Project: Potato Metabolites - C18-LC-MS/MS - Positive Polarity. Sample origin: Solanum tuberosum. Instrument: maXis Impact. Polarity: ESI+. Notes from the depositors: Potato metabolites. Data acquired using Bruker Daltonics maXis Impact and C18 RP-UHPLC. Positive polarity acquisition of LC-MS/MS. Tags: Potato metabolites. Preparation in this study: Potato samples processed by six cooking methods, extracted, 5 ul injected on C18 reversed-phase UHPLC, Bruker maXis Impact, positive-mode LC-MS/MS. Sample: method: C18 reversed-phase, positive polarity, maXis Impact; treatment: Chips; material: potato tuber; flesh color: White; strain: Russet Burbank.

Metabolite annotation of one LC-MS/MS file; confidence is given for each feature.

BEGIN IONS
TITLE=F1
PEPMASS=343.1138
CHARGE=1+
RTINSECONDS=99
150.0540 26 C8H8NO2+
176.0706 28 C10H10NO2+
176.1066 28 C11H14NO+
192.0653 28 C10H10NO3+
202.0856 47 C12H12NO2+
204.0658 20 C11H10NO3+
219.1129 73 C12H15N2O2+
220.0601 24 C11H10NO4+
222.0760 42 C11H12NO4+
238.0707 100 C11H12NO5+
244.0964 22
261.1234 25
265.0833 26 C12H13N2O5+ loss of C2H6O3
265.1173 37 C13H17N2O4+ loss of CH2O4
266.0655 44 C12H12NO6+ loss of C2H7NO2
280.0809 23 C13H14NO6+ loss of CH5NO2
290.0657 37 C14H12NO6+ loss of 2 H2O + NH3
308.0760 28 C14H14NO7+ loss of H2O + NH3
END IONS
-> Composition C14H19N2O8+; not identified further. Confidence 0.97.

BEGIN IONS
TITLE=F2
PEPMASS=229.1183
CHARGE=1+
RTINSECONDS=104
82.0534 15
107.0608 36 C6H7N2+
108.0678 15 C6H8N2+•
121.0399 27 C6H5N2O+
121.0747 18 C7H9N2+
122.0833 68 C7H10N2+•
123.0551 77 C6H7N2O+
123.0916 34 C7H11N2+
132.0688 18 C8H8N2+•
135.0896 28
138.0779 100 C7H10N2O+•
139.0856 29 C7H11N2O+ loss of C3H6O3
147.0909 16
149.0716 19 C8H9N2O+ loss of C2H8O3
151.0855 93 C8H11N2O+ loss of C2H6O3
152.0910 18
163.0859 24 C9H11N2O+ loss of CH6O3
193.0963 22 C10H13N2O2+ loss of 2 H2O
END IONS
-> Ion C10H17N2O4+, likely [M+H]+ of C10H16N2O4; structure open. Confidence 0.98.
Structure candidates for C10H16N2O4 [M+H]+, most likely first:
  1-(5-ethylpyrazin-2-yl)butane-1,2,3,4-tetrol, CCc1cnc(C(O)C(O)C(O)CO)cn1 (0.18)
  1-(6-ethylpyrazin-2-yl)butane-1,2,3,4-tetrol, CCc1cncc(C(O)C(O)C(O)CO)n1 (0.14)
  1-(5,6-dimethylpyrazin-2-yl)butane-1,2,3,4-tetrol, Cc1ncc(C(O)C(O)C(O)CO)nc1C (0.04)
  not listed (0.64)

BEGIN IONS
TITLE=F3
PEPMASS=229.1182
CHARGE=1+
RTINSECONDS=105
94.0647 17 C6H8N+
107.0627 15
108.0677 23 C6H8N2+•
110.0816 20
122.0833 49 C7H10N2+•
123.0556 79 C6H7N2O+
123.0914 38 C7H11N2+
132.0681 18 C8H8N2+•
135.0905 27
137.0708 21 C7H9N2O+ loss of C3H8O3
138.0781 100 C7H10N2O+•
139.0856 61 C7H11N2O+ loss of C3H6O3
147.0919 21
151.0863 70 C8H11N2O+ loss of C2H6O3
152.0916 16
163.0842 17
165.1025 13 C9H13N2O+ loss of CH2O2 + H2O
193.0965 19 C10H13N2O2+ loss of 2 H2O
END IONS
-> Ion C10H17N2O4+, likely [M+H]+ of C10H16N2O4; structure open. Confidence 0.99.
Structure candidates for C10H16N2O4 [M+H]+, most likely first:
  1-(5-ethylpyrazin-2-yl)butane-1,2,3,4-tetrol, CCc1cnc(C(O)C(O)C(O)CO)cn1 (0.18)
  1-(6-ethylpyrazin-2-yl)butane-1,2,3,4-tetrol, CCc1cncc(C(O)C(O)C(O)CO)n1 (0.14)
  1-(5,6-dimethylpyrazin-2-yl)butane-1,2,3,4-tetrol, Cc1ncc(C(O)C(O)C(O)CO)nc1C (0.04)
  not listed (0.64)

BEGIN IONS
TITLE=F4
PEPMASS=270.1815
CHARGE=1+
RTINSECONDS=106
94.0663 27 C6H8N+
107.0604 41 C6H7N2+
121.0759 26 C7H9N2+
133.0761 43 C8H9N2+
135.0905 51
147.0920 53
148.0979 27 C6H14NO3+
163.0860 68
163.1218 40 C10H15N2+
175.0859 48 C10H11N2O+ loss of C3H13NO2
175.1234 42 C11H15N2+ loss of C2H9NO3
176.0963 28
177.1007 40 C10H13N2O+ loss of C3H11NO2
189.1024 41 C11H13N2O+ loss of C2H11NO2
205.0972 26
207.1093 35
253.1161 46
253.1555 100 C13H21N2O3+ loss of NH3
END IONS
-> Tentative composition C13H24N3O3+. Confidence 0.56.

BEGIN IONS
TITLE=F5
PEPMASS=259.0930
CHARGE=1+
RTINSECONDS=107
104.0496 16 C7H6N+
131.0585 13
132.0439 48 C8H6NO+
134.0245 13 C7H4NO2+
134.0605 11 C8H8NO+
146.0225 27
148.0392 39 C8H6NO2+
150.0550 19 C8H8NO2+
158.0229 20
160.0390 97 C9H6NO2+ loss of CH9NO4
162.0532 12
164.0338 51 C8H6NO3+ loss of C2H9NO3
178.0123 12
178.0496 98 C9H8NO3+ loss of CH7NO3
180.0289 11 C8H6NO4+ loss of C2H9NO2
188.0340 52 C10H6NO3+ loss of H9NO3
206.0448 100 C10H8NO4+ loss of 2 H2O + NH3
224.0551 23 C10H10NO5+ loss of H2O + NH3
END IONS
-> Composition C10H15N2O6+; not identified further. Confidence 0.99.

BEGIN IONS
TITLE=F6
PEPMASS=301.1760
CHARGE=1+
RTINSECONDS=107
87.0454 8
123.0910 21 C7H11N2+
137.1070 45 C8H13N2+
151.1222 16 C9H15N2+
153.1014 6 C8H13N2O+
167.1170 10 C9H15N2O+
179.1181 28 C10H15N2O+
193.0986 5
197.1271 22 C10H17N2O2+
209.1279 15 C11H17N2O2+ loss of C3H8O3
210.1349 5 C8H20NO5+ loss of C6H5N
215.1396 14 C10H19N2O3+ loss of C4H6O2
223.1425 42 C12H19N2O2+ loss of C2H6O3
224.1441 9
253.1535 15 C13H21N2O3+ loss of CH4O2
265.1523 9
283.1651 32 C14H23N2O4+ loss of H2O
301.1756 100 precursor
END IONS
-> Best formula C14H24N2O5 as [M+H]+; not identified further.

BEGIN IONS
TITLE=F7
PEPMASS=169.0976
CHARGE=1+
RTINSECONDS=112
93.0469 11
95.0631 8
106.0510 9
107.0606 77 C6H7N2+ loss of C2H6O2
108.0676 54 C6H8N2+•
109.0767 69 C6H9N2+ loss of C2H4O2
110.0807 12
111.0533 11
119.0600 100 C7H7N2+ loss of CH6O2
120.0620 10
121.0758 52 C7H9N2+ loss of CH4O2
122.0826 8
131.0621 8
132.0641 11
133.0761 28 C8H9N2+ loss of 2 H2O
134.0766 8
135.0552 11 C7H7N2O+ loss of CH6O
151.0859 14 C8H11N2O+ loss of H2O
END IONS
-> Ion C8H13N2O2+, likely [M+H]+ of C8H12N2O2; structure open. Confidence 0.95.
Structure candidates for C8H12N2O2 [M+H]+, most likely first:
  2-[3-(2-hydroxyethyl)pyrazin-2-yl]ethanol, OCCc1nccnc1CCO (0.32)
  not listed (0.68)

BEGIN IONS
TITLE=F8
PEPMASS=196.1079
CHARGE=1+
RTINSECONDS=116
91.0538 10 C7H7+
106.0652 9 C7H8N+ loss of C2H6N2O2
108.0797 8 C7H10N+ loss of C2H4N2O2
110.0718 9 C5H8N3+ loss of C4H6O2
120.0677 6 C7H8N2+•
121.0757 5 C7H9N2+ loss of C2H5NO2
123.0809 11 C8H11O+ loss of CH3N3O
133.0756 41 C8H9N2+ loss of CH5NO2
134.0807 6
135.0910 17
136.0782 6
150.1020 48 C8H12N3+ loss of CH2O2
151.1101 27 C8H13N3+•
152.1168 13
154.0620 5 C6H8N3O2+ loss of C3H6
161.0695 8
179.0824 10 C9H11N2O2+ loss of NH3
196.1078 100 precursor
END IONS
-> Composition C9H14N3O2+; not identified further. Confidence 1.00.

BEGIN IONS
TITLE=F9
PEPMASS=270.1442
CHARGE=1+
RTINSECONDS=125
109.0779 21
123.0907 48 C7H11N2+
135.0907 62
147.0910 51
149.1088 20
161.1066 33 C10H13N2+
163.0852 43 C9H11N2O+
164.0680 30
177.1010 37 C10H13N2O+ loss of C2H7NO3
179.1511 25
189.1012 100 C11H13N2O+ loss of CH7NO3
193.0977 27 C10H13N2O2+ loss of C2H7NO2
207.1127 28 C11H15N2O2+ loss of CH5NO2
217.0956 45 C12H13N2O2+ loss of 2 H2O + NH3
219.1132 20
225.1215 24 C11H17N2O3+ loss of CH3NO
235.1055 21
253.1185 26 C12H17N2O4+ loss of NH3
END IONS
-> Tentative composition C12H20N3O4+. Confidence 0.89.

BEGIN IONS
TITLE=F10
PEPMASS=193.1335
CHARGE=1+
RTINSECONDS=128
94.0287 7 C5H4NO+ loss of C6H13N
95.0584 8
108.0688 6
109.0751 8 C6H9N2+ loss of C5H8O
120.0664 8
120.0697 9
121.0751 15 C7H9N2+ loss of C4H8O
123.0921 9 C7H11N2+ loss of C4H6O
131.0627 6
135.0914 100
136.0990 31 C8H12N2+•
149.1063 25 C9H13N2+ loss of C2H4O
150.1134 9
160.0980 7
173.1052 7
174.1139 6
175.1219 16 C11H15N2+ loss of H2O
193.1329 66 precursor
END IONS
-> Composition C11H17N2O+; not identified further. Confidence 1.00.

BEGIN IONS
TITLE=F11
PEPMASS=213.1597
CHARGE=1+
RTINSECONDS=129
94.0663 11 C6H8N+
104.0489 14 C7H6N+
109.0758 45 C6H9N2+
121.0752 11
122.0830 34 C7H10N2+•
136.0970 12
137.1070 32 C8H13N2+ loss of C3H8O2
138.1145 64
139.0859 11 C7H11N2O+ loss of C4H10O
147.0916 50
148.0984 16 C9H12N2+•
151.1222 18 C9H15N2+ loss of C2H6O2
165.1019 76 C9H13N2O+ loss of C2H8O
166.1082 32
177.1386 26 C11H17N2+ loss of 2 H2O
195.1489 100 C11H19N2O+ loss of H2O
196.1506 20
213.1602 35 precursor
END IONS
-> Composition C11H21N2O2+; not identified further. Class: Azoles. Confidence 0.99.

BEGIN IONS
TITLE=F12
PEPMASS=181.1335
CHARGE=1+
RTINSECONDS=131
93.0570 8
94.0656 19 C6H8N+ loss of C4H9NO
97.9717 8
108.0693 8
109.0752 21 C6H9N2+ loss of C4H8O
121.0757 18 C7H9N2+ loss of C3H8O
123.0940 8
124.0986 9
133.0760 16 C8H9N2+ loss of C2H8O
134.0597 8
136.0992 10 C8H12N2+•
137.1089 8
147.0907 100
148.0978 25
151.1231 8 C9H15N2+ loss of CH2O
163.1232 21 C10H15N2+ loss of H2O
165.1034 17 C9H13N2O+ loss of CH4
166.1066 8
END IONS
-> Ion C10H17N2O+, likely [M+H]+ of C10H16N2O; structure open. Confidence 0.97.

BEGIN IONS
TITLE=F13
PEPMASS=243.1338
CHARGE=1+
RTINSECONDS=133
108.0431 41 C6H6NO+
120.0673 37 C7H8N2+•
121.0745 57
133.0747 48
134.0822 49 C5H12NO3+
135.0910 73
137.0745 36
147.0910 80
148.0981 30 C9H12N2+•
159.0906 57 C10H11N2+ loss of CH8O4
161.1070 82 C10H13N2+ loss of CH6O4
165.1002 39
165.1384 33 C10H17N2+ loss of CH2O4
177.1005 40
189.1012 100 C11H13N2O+ loss of 3 H2O
207.1113 50 C11H15N2O2+ loss of 2 H2O
225.1229 50 C11H17N2O3+ loss of H2O
243.1303 34
END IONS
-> Ion C11H19N2O4+, likely [M+H]+ of C11H18N2O4; structure open. Class: Diazines. Confidence 0.96.

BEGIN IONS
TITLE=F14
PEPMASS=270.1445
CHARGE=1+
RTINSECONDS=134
121.0751 59 C7H9N2+
133.0743 51
135.0921 62
145.0761 45 C9H9N2+
146.0822 32 C6H12NO3+
147.0905 62
161.1063 35 C10H13N2+
162.0903 32 C10H12NO+
163.0858 93 C9H11N2O+
164.0917 41
175.0860 61 C10H11N2O+ loss of C2H9NO3
179.1529 75 C11H19N2+ loss of CHNO4
187.0862 33 C11H11N2O+ loss of CH9NO3
189.1022 100 C11H13N2O+ loss of CH7NO3
207.1120 53 C11H15N2O2+ loss of CH5NO2
217.0963 44 C12H13N2O2+ loss of 2 H2O + NH3
235.1069 61 C12H15N2O3+ loss of H2O + NH3
253.1171 61 C12H17N2O4+ loss of NH3
END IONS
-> Composition C12H20N3O4+; not identified further. Confidence 0.91.

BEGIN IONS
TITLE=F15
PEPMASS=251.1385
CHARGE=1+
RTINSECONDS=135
133.0742 8
135.0906 9
145.0760 35 C9H9N2+
146.0812 9
147.0892 11
157.0733 6
160.0984 69 C10H12N2+•
161.0729 7
161.1084 32 C10H13N2+ loss of C3H6O3
162.0746 10
163.0836 6
173.1068 12 C11H13N2+ loss of C2H6O3
175.0847 6
177.1013 7 C10H13N2O+ loss of C3H6O2
179.1165 6 C10H15N2O+ loss of C3H4O2
189.1014 11 C11H13N2O+ loss of C2H6O2
249.1220 13
251.1384 100 precursor
END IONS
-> Ion C13H19N2O3+, likely [M+H]+ of C13H18N2O3; structure open. Confidence 0.74.

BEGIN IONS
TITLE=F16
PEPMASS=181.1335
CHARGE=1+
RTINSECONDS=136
80.0494 28 C5H6N+
92.0518 24
94.0644 32 C6H8N+ loss of C4H9NO
97.9692 22
106.0520 23 C6H6N2+•
106.0660 26 C7H8N+ loss of C3H9NO
107.0610 21 C6H7N2+ loss of C4H10O
109.0783 20
110.0595 24 C6H8NO+ loss of C4H9N
110.0992 19
121.0752 26 C7H9N2+ loss of C3H8O
123.0916 19 C7H11N2+ loss of C3H6O
130.0661 20
133.0762 28 C8H9N2+ loss of C2H8O
147.0913 100
148.0996 49 C9H12N2+•
149.1023 26
163.1221 30 C10H15N2+ loss of H2O
END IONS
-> Ion C10H17N2O+, likely [M+H]+ of C10H16N2O; structure open. Confidence 0.89.

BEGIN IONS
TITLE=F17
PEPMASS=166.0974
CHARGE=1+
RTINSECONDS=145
81.0493 7
93.0459 11 C5H5N2+ loss of C3H7NO
95.0666 6
106.0551 5
109.0529 4
109.0785 5
114.0989 5
119.0645 5
120.0680 12 C7H8N2+•
121.0760 100 C7H9N2+ loss of CH3NO
122.0837 16 C7H10N2+•
123.0883 5
133.0750 5
134.0454 7
136.0988 4
145.0762 6
147.0964 9
149.0718 19 C8H9N2O+ loss of NH3
END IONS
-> Ion C8H12N3O+, likely [M+H]+ of C8H11N3O; structure open. Confidence 0.97.

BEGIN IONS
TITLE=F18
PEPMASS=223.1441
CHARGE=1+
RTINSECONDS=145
95.0607 6 C5H7N2+
96.0683 5
137.1071 100 C8H13N2+ loss of C4H6O2
138.1091 7
207.1105 6
223.1436 51 precursor
END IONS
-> Composition C12H19N2O2+; not identified further. Confidence 0.98.

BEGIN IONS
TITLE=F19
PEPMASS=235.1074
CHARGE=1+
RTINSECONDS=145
83.0493 15 C5H7O+
107.0624 21
111.0439 100 C6H7O2+
112.0485 20
133.0751 17 C8H9N2+
136.0784 21
146.0595 32 C9H8NO+ loss of C3H7NO2
147.0419 23
147.0880 15
149.1064 15 C9H13N2+ loss of C3H2O3
158.0846 18 C10H10N2+•
161.1071 15 C10H13N2+ loss of C2H2O3
164.0695 52 C9H10NO2+ loss of C3H5NO
187.0898 21
192.0646 43 C10H10NO3+ loss of C2H5N
210.1064 15
217.0980 14 C12H13N2O2+ loss of H2O
219.1108 28
END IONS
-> Composition C12H15N2O3+; not identified further. Confidence 0.97.

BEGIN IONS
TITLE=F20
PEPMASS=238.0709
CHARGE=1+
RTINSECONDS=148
109.0280 10 C6H5O2+
118.0642 21 C8H8N+
122.0575 7
125.0454 9
136.0378 24
136.0783 15
146.0591 26 C9H8NO+ loss of C2H4O4
147.0433 32 C9H7O2+ loss of C2H5NO3
149.0446 7 C5H9O5+ loss of C6H3N
163.0860 8
164.0694 65 C9H10NO2+ loss of C2H2O3
165.0741 8
174.0544 22 C10H8NO2+ loss of CH2O2 + H2O
175.0540 8
191.0844 8
192.0654 100 C10H10NO3+ loss of CH2O2
193.0671 15
205.0935 8
END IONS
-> Ion C11H12NO5+, likely [M+H]+ of C11H11NO5; structure open. Confidence 0.90.

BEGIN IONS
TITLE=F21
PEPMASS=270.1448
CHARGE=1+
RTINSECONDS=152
135.0919 82
136.0956 10
145.0752 10 C9H9N2+
147.0908 25
161.0694 9
161.1062 11 C10H13N2+
163.0866 100 C9H11N2O+
164.0906 15
175.0858 15 C10H11N2O+ loss of C2H9NO3
189.1011 30 C11H13N2O+ loss of CH7NO3
193.0977 9 C10H13N2O2+ loss of C2H7NO2
205.0967 13 C11H13N2O2+ loss of CH7NO2
217.0978 17 C12H13N2O2+ loss of 2 H2O + NH3
225.1247 9 C11H17N2O3+ loss of CH3NO
226.1310 14 C11H18N2O3+•
235.1070 20 C12H15N2O3+ loss of H2O + NH3
253.1181 24 C12H17N2O4+ loss of NH3
270.1455 18 precursor
END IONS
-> Ion C12H20N3O4+, likely [M+H]+ of C12H19N3O4; structure open. Confidence 0.86.

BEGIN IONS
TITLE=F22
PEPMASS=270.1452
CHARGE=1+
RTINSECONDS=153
121.0756 8 C7H9N2+
133.0769 9 C8H9N2+
135.0914 100
136.0953 11
147.0901 19
149.0701 8 C8H9N2O+
161.1076 12 C10H13N2+
163.0872 98 C9H11N2O+
164.0902 10
175.0871 13 C10H11N2O+ loss of C2H9NO3
189.1021 20 C11H13N2O+ loss of CH7NO3
205.0984 10 C11H13N2O2+ loss of CH7NO2
207.1119 10 C11H15N2O2+ loss of CH5NO2
217.0966 20 C12H13N2O2+ loss of 2 H2O + NH3
226.1300 13 C11H18N2O3+•
235.1073 16 C12H15N2O3+ loss of H2O + NH3
253.1185 25 C12H17N2O4+ loss of NH3
270.1441 11 precursor
END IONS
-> Ion C12H20N3O4+, likely [M+H]+ of C12H19N3O4; structure open. Confidence 0.87.

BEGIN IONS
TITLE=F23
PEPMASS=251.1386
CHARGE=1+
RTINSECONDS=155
133.0742 5
145.0758 8 C9H9N2+
146.0824 8
147.0917 11
149.1086 4
159.0903 10 C10H11N2+ loss of C3H8O3
160.0992 87 C10H12N2+•
161.1055 27
163.0847 4
173.1068 11 C11H13N2+ loss of C2H6O3
189.1028 5 C11H13N2O+ loss of C2H6O2
191.0798 4
191.1529 5
202.1092 5
203.1148 7
233.1286 4 C13H17N2O2+ loss of H2O
236.1149 4
251.1384 100 precursor
END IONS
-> Composition C13H19N2O3+; not identified further. Confidence 1.00.

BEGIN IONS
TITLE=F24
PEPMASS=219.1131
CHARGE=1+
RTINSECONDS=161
87.0438 13 C4H7O2+
109.0745 13
120.0794 9 C8H10N+ loss of C4H5NO2
122.0829 10
132.0669 17 C8H8N2+•
133.0758 100 C8H9N2+ loss of C4H6O2
134.0814 15
145.0776 12
146.0857 19
147.0920 19
157.0768 15 C10H9N2+ loss of C2H6O2
158.0816 12
159.0917 12 C10H11N2+ loss of C2H4O2
160.0880 12 C11H12O+•
174.0951 20
201.1037 15
203.1221 14
219.1120 26 precursor
END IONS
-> Composition C12H15N2O2+; not identified further. Confidence 0.93.

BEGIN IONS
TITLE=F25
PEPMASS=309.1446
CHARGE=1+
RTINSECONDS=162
145.0742 16
146.0843 27 C9H10N2+•
147.0917 19
172.0989 24 C11H12N2+•
199.0862 19 C12H11N2O+
200.0929 19 C9H14NO4+
213.1031 29 C13H13N2O+ loss of C2H8O4
217.0978 21 C12H13N2O2+ loss of C3H8O3
227.1180 26 C14H15N2O+ loss of CH6O4
231.1124 21 C13H15N2O2+ loss of C2H6O3
237.0998 17 C12H15NO4+•
255.1117 33 C15H15N2O2+ loss of 3 H2O
263.1359 27
273.1196 20
291.1328 52 C15H19N2O4+ loss of H2O
292.1353 18
307.1582 16
309.1435 100 precursor
END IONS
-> Ion C15H21N2O5+, likely [M+H]+ of C15H20N2O5; structure open. Confidence 0.82.

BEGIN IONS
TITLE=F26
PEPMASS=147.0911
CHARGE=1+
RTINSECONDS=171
77.0385 9 C6H5+ loss of C3H6N2
79.0533 10 C6H7+ loss of C3H4N2
92.0578 13
103.0553 11 C8H7+ loss of CH4N2
103.0956 9
104.0497 21 C7H6N+ loss of C2H5N
106.0636 18
107.0728 9
110.0616 10
112.0796 11
116.0506 16 C8H6N+ loss of CH5N
117.0543 15
118.0668 22
130.0629 18
131.0605 100 C8H7N2+ loss of CH4
132.0680 87 C8H8N2+•
145.0740 19
147.0916 67
END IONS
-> Composition C9H11N2+; not identified further. Possibly formed in the source. Confidence 0.90.

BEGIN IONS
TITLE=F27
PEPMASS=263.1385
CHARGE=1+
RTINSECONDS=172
91.0557 19
107.0615 17 C6H7N2+
109.0769 16 C6H9N2+
118.0620 15
149.1088 13
171.0909 62 C11H11N2+ loss of C3H8O3
172.0975 26 C8H14NO3+ loss of C6H5N
173.1032 23
175.0860 16 C10H11N2O+ loss of C4H8O2
185.1064 100 C12H13N2+ loss of C2H6O3
186.1067 17
199.1232 19 C13H15N2+ loss of CH2O2 + H2O
201.1020 21 C12H13N2O+ loss of C2H6O2
215.1162 39 C13H15N2O+ loss of CH4O2
227.1173 40 C14H15N2O+ loss of 2 H2O
245.1292 32 C14H17N2O2+ loss of H2O
246.1248 14
263.1385 51 precursor
END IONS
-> Tentative composition C14H19N2O3+. Confidence 0.78.

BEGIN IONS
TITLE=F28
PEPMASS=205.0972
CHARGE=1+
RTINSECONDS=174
91.0548 9 C7H7+
115.0540 24 C9H7+ loss of C2H6N2O2
117.0585 17
118.0652 100 C8H8N+ loss of C3H5NO2
119.0691 8
130.0643 19 C9H8N+ indolylmethyl (quinolinium)
132.0803 32 C9H10N+ loss of C2H3NO2
142.0650 26 C10H8N+ loss of CH5NO2
143.0724 53 C10H9N+•
144.0798 31 C10H10N+ loss of CH3NO2
146.0601 54 C9H8NO+ loss of C2H5NO
147.0623 6
159.0912 12 C10H11N2+ tryptophan immonium
170.0598 18 C11H8NO+ loss of H2O + NH3
188.0698 8 C11H10NO2+ loss of NH3
END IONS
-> Tryptophan, C11H12N2O2, [M+H]+, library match (level 2). SMILES c12ccccc1c(CC(N)C(=O)O)c[nH]2 Isomers are not excluded.

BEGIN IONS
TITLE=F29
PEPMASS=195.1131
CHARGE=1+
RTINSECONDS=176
80.0509 15
93.0569 30 C6H7N+•
94.0654 25 C6H8N+
95.0724 8
108.0685 52 C6H8N2+•
109.0758 50 C6H9N2+ loss of C4H6O2
121.0756 54 C7H9N2+ loss of C3H6O2
122.0829 27 C7H10N2+•
125.0471 35 C6H7NO2+•
133.0754 15 C8H9N2+ loss of C2H6O2
135.0917 23
137.1060 8 C8H13N2+ loss of C2H2O2
147.0894 13
149.1070 19 C9H13N2+ loss of CH2O2
159.0907 13 C10H11N2+ loss of 2 H2O
177.1020 85 C10H13N2O+ loss of H2O
178.1058 14
195.1128 100 precursor
END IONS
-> Composition C10H15N2O2+; not identified further. Confidence 1.00.
